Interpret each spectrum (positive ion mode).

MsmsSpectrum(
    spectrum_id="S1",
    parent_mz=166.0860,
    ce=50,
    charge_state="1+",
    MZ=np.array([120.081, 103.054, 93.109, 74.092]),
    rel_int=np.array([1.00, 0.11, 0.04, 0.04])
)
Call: C9H12NO2+; most likely C9H11NO2 as [M+H]+. No structure assigned. (p = 0.94). RT = 225 s.
Candidates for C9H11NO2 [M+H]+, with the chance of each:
- Phenylalanine, NC(Cc1ccccc1)C(=O)O: 0.26
- Atrolactamide, CC(O)(C(N)=O)c1ccccc1: 0.05
- not listed: 0.69
Fragment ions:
- 120.081: C8H10N+
- 103.054: C8H7+

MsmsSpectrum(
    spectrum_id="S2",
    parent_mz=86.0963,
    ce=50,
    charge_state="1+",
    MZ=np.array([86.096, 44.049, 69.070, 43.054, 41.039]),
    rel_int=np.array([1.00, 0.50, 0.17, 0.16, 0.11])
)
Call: Ion formula C5H12N+; adduct and structure open. May be an in-source fragment. (p = 1.00). RT = 225 s.
Fragment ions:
- 86.096: C5H12N+ (precursor)
- 69.070: C5H9+
- 44.049: C2H6N+
- 43.054: C3H7+
- 41.039: C3H5+

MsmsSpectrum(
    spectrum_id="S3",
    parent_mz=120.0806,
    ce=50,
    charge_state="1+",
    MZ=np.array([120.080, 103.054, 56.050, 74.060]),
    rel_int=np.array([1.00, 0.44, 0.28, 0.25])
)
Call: Ion formula C8H10N+; adduct and structure open. (p = 0.98). RT = 225 s.
Fragment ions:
- 120.080: C8H10N+ (precursor)
- 103.054: C8H7+
- 56.050: C3H6N+

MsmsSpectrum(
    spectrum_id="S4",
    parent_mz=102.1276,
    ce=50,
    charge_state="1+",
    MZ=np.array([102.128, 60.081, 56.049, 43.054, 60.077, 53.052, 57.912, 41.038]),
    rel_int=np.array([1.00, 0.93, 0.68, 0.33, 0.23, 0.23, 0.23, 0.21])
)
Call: Ion formula C6H16N+; adduct and structure open. (p = 0.99). RT = 226 s.
Fragment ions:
- 102.128: C6H16N+ (precursor)
- 60.081: C3H10N+
- 43.054: C3H7+
- 41.038: C3H5+

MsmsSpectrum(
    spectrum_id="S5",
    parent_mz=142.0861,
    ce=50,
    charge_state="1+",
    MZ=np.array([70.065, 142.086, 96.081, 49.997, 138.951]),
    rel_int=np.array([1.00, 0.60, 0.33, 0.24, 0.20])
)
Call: Ion formula C7H12NO2+; adduct and structure open. (p = 0.99). RT = 226 s.
Fragment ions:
- 142.086: C7H12NO2+ (precursor)
- 96.081: C6H10N+
- 70.065: C4H8N+

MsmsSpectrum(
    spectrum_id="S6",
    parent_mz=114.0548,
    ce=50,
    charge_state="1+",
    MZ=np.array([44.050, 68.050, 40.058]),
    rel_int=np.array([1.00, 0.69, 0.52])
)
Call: Ion formula C5H8NO2+; adduct and structure open. Class: Carboxylic acids and derivatives. (p = 1.00). RT = 227 s.
Candidates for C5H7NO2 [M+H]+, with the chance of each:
- 1-Pyrroline-5-carboxylic acid, O=C(O)C1CCC=N1: 0.18
- 2,5-Dihydro-1H-pyrrole-2-carboxylic acid, O=C(O)C1C=CCN1: 0.05
- Acetic acid, 2-(prop-2-ynylamino)-, C#CCNCC(=O)O: 0.04
- not listed: 0.73
Fragment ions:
- 68.050: C4H6N+
- 44.050: C2H6N+

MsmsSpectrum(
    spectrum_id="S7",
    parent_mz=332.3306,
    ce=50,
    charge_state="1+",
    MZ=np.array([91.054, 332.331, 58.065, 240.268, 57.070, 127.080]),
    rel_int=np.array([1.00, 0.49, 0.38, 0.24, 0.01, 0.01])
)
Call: Ion formula C23H42N+; adduct and structure open. (p = 1.00). RT = 227 s.
Fragment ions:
- 332.331: C23H42N+ (precursor)
- 240.268: C16H34N+
- 91.054: C7H7+
- 58.065: C3H8N+

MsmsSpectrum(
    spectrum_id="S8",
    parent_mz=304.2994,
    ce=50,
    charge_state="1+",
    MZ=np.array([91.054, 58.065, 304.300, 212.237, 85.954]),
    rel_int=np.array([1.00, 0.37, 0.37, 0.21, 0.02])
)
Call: Benzododecinium, CCCCCCCCCCCC[N+](C)(C)Cc1ccccc1 or a close isomer (C21H38N, [M]+). Class: Benzene and substituted derivatives. (p = 0.97). RT = 228 s.
Candidates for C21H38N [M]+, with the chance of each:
- Benzododecinium, CCCCCCCCCCCC[N+](C)(C)Cc1ccccc1: 0.97
- not listed: 0.03
Fragment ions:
- 304.300: C21H38N+ (precursor)
- 212.237: C14H30N+
- 91.054: C7H7+
- 58.065: C3H8N+

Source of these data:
Instrument: Thermo Orbitrap Exploris 240
Run type: blank
This injection: material: Bacterial cells
Data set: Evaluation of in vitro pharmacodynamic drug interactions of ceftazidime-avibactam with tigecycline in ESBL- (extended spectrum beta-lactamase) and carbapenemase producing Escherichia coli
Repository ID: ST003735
